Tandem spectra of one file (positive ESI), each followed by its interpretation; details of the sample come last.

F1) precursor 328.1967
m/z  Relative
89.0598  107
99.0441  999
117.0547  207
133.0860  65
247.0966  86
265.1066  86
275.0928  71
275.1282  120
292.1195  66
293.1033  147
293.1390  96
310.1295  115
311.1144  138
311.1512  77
C13H30NO8+; most likely C13H26O8 as [M+NH4]+. No structure assigned. Retention time: 208 s.
Assigned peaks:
133.0860 = C6H13O3+
117.0547 = C5H9O3+
99.0441 = C5H7O2+
89.0598 = C4H9O2+

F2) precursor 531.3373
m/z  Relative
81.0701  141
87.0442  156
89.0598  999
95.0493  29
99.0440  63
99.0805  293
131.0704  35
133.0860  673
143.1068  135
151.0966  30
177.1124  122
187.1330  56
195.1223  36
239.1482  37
The ion is C24H51O12+. Likely class: Organooxygen compounds. Retention time: 319 s.
Assigned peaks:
187.1330 = C10H19O3+
177.1124 = C8H17O4+
143.1068 = C8H15O2+
133.0860 = C6H13O3+
99.0805 = C6H11O+
99.0440 = C5H7O2+
89.0598 = C4H9O2+
87.0442 = C4H7O2+
81.0701 = C6H9+

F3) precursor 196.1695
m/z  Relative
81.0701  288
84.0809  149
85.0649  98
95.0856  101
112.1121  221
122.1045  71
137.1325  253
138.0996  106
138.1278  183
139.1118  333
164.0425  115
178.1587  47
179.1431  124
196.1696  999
The ion is C12H22NO+. Retention time: 417 s.
Assigned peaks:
196.1696 = C12H22NO+ precursor
179.1431 = C12H19O+ (NH3 lost)
178.1587 = C12H20N+ (H2O lost)
139.1118 = C9H15O+ (C3H7N lost)
138.1278 = C9H16N+ (C3H6O lost)
137.1325 = C10H17+ (C2H5NO lost)
112.1121 = C7H14N+ (C5H8O lost)
95.0856 = C7H11+
85.0649 = C5H9O+
84.0809 = C5H10N+
81.0701 = C6H9+

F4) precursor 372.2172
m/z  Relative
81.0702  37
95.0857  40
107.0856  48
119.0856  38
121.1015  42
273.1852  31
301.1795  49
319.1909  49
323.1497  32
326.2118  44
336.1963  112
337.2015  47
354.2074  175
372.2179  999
The ion is C22H30NO4+. Retention time: 504 s.
Assigned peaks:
372.2179 = C22H30NO4+ precursor
354.2074 = C22H28NO3+ (H2O lost)
336.1963 = C22H26NO2+ (2 H2O lost)
326.2118 = C21H28NO2+ (CH2O2 lost)
319.1909 = C19H27O4+ (C3H3N lost)
301.1795 = C19H25O3+ (C3H5NO lost)
273.1852 = C18H25O2+ (C4H5NO2 lost)
121.1015 = C9H13+
119.0856 = C9H11+
107.0856 = C8H11+
95.0857 = C7H11+
81.0702 = C6H9+

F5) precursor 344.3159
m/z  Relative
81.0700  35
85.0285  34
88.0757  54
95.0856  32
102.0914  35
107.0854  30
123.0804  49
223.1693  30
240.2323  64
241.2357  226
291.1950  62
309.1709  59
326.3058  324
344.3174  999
The ion is C20H42NO3+. Retention time: 522 s.
Assigned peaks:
344.3174 = C20H42NO3+ precursor
326.3058 = C20H40NO2+ (H2O lost)
240.2323 = C15H30NO+
123.0804 = C8H11O+
107.0854 = C8H11+
95.0856 = C7H11+
85.0285 = C4H5O2+
81.0700 = C6H9+

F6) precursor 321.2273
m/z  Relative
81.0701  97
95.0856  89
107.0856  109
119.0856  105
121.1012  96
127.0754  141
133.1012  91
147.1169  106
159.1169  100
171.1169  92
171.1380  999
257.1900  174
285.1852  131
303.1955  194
C16H33O6+; most likely C16H32O6 as [M+H]+. No structure assigned. Retention time: 537 s.
Possible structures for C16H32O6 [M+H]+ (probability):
2-[2-[2-(2-hydroxyethoxy)ethoxy]ethoxy]ethyl octanoate, CCCCCCCC(=O)OCCOCCOCCOCCO: 24%
something else: 76%
Assigned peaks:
171.1380 = C10H19O2+
171.1169 = C13H15+
159.1169 = C12H15+
147.1169 = C11H15+
133.1012 = C10H13+
127.0754 = C7H11O2+
121.1012 = C9H13+
119.0856 = C9H11+
107.0856 = C8H11+
95.0856 = C7H11+
81.0701 = C6H9+

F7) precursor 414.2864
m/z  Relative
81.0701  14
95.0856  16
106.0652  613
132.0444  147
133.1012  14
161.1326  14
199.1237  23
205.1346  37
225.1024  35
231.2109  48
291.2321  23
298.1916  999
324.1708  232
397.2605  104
C23H36N5O2+; most likely C23H32N4O2 as [M+NH4]+. No structure assigned. Likely class: Benzene and substituted derivatives. Retention time: 576 s.
Possible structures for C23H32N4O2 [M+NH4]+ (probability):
CCCCNC(=O)Nc1ccc(Cc2ccc(NC(=O)NCCCC)cc2)cc1: 47%
CC(C)CNC(=O)Nc1ccc(Cc2ccc(NC(=O)NCC(C)C)cc2)cc1: 16%
something else: 37%
Assigned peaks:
397.2605 = C23H33N4O2+ (NH3 lost)
298.1916 = C18H24N3O+
231.2109 = C17H27+
132.0444 = C8H6NO+
106.0652 = C7H8N+

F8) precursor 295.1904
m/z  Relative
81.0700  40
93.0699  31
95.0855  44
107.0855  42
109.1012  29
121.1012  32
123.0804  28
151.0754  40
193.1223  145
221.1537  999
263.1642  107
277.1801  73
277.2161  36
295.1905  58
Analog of Methyl jasmonate (CCC=CCC1C(=O)CCC1CC(=O)OC); mass difference +70.0419, +C4H6O. Likely C17H26O4, observed as [M+H]+. Treat the relationship as a lead only. Retention time: 595 s.
Assigned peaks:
295.1905 = C17H27O4+ precursor
277.1801 = C17H25O3+ (H2O lost)
263.1642 = C16H23O3+ (CH4O lost)
221.1537 = C14H21O2+ (C3H6O2 lost)
193.1223 = C12H17O2+
151.0754 = C9H11O2+
123.0804 = C8H11O+
121.1012 = C9H13+
109.1012 = C8H13+
107.0855 = C8H11+
95.0855 = C7H11+
93.0699 = C7H9+
81.0700 = C6H9+

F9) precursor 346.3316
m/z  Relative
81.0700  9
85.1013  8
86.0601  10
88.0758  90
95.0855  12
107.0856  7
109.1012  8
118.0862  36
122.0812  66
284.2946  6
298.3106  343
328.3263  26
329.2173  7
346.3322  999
The ion is C20H44NO3+. Likely class: Organonitrogen compounds. Retention time: 598 s.
Assigned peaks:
346.3322 = C20H44NO3+ precursor
298.3106 = C19H40NO+ (CH4O2 lost)
122.0812 = C4H12NO3+
118.0862 = C5H12NO2+
88.0758 = C4H10NO+

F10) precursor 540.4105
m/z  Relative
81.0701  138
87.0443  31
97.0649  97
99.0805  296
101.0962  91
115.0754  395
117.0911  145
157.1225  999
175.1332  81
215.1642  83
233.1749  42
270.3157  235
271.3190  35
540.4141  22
The ion is C27H58NO9+. Likely class: Organooxygen compounds. Retention time: 607 s.
Assigned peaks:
540.4141 = C27H58NO9+ precursor
270.3157 = C18H40N+
233.1749 = C12H25O4+
215.1642 = C12H23O3+
175.1332 = C9H19O3+
157.1225 = C9H17O2+
117.0911 = C6H13O2+
115.0754 = C6H11O2+
101.0962 = C6H13O+
99.0805 = C6H11O+
97.0649 = C6H9O+
81.0701 = C6H9+

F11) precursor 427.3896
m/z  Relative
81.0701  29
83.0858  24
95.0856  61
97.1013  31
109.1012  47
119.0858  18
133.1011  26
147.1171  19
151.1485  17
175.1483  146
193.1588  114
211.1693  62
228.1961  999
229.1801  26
Best ion formula, uncertain: C25H51N2O3+. This ion alone may not settle the call. Retention time: 665 s.
Assigned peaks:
228.1961 = C13H26NO2+
211.1693 = C13H23O2+
193.1588 = C13H21O+
175.1483 = C13H19+
109.1012 = C8H13+
95.0856 = C7H11+

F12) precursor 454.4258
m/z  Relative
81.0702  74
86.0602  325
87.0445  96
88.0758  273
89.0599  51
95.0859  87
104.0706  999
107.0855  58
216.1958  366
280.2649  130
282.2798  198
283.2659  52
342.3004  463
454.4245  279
The ion is C28H56NO3+. Likely class: Carboxylic acids and derivatives. Retention time: 694 s.
Possible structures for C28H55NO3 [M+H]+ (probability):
12-(hexadecanoylamino)dodecanoic acid, CCCCCCCCCCCCCCCC(=O)NCCCCCCCCCCCC(=O)O: 10%
CCCCCCCCCCCCCCCCCCCCCCCC(=O)NCCCC(=O)O (in silico): 7%
something else: 83%
Assigned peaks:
454.4245 = C28H56NO3+ precursor
342.3004 = C20H40NO3+
282.2798 = C18H36NO+
216.1958 = C12H26NO2+
107.0855 = C8H11+
104.0706 = C4H10NO2+
95.0859 = C7H11+
88.0758 = C4H10NO+
87.0445 = C4H7O2+
86.0602 = C4H8NO+
81.0702 = C6H9+

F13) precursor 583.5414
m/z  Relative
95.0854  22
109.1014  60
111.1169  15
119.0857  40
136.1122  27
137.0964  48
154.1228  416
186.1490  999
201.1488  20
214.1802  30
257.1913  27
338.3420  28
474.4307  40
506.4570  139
The ion is best explained as C35H71N2O4+. Retention time: 706 s.
Assigned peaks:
506.4570 = C32H60NO3+ (C3H11NO lost)
186.1490 = C10H20NO2+
154.1228 = C9H16NO+
137.0964 = C9H13O+
119.0857 = C9H11+
109.1014 = C8H13+

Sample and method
Source given for the study: environmental samples
Acquired on: Q Exactive
Study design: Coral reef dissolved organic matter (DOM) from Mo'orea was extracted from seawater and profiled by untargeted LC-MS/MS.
Method: Q Exactive LC-MS/MS, PPL extract
Material: seawater DOM (PPL extract)
Setting: coral reef, Mo'orea
Study: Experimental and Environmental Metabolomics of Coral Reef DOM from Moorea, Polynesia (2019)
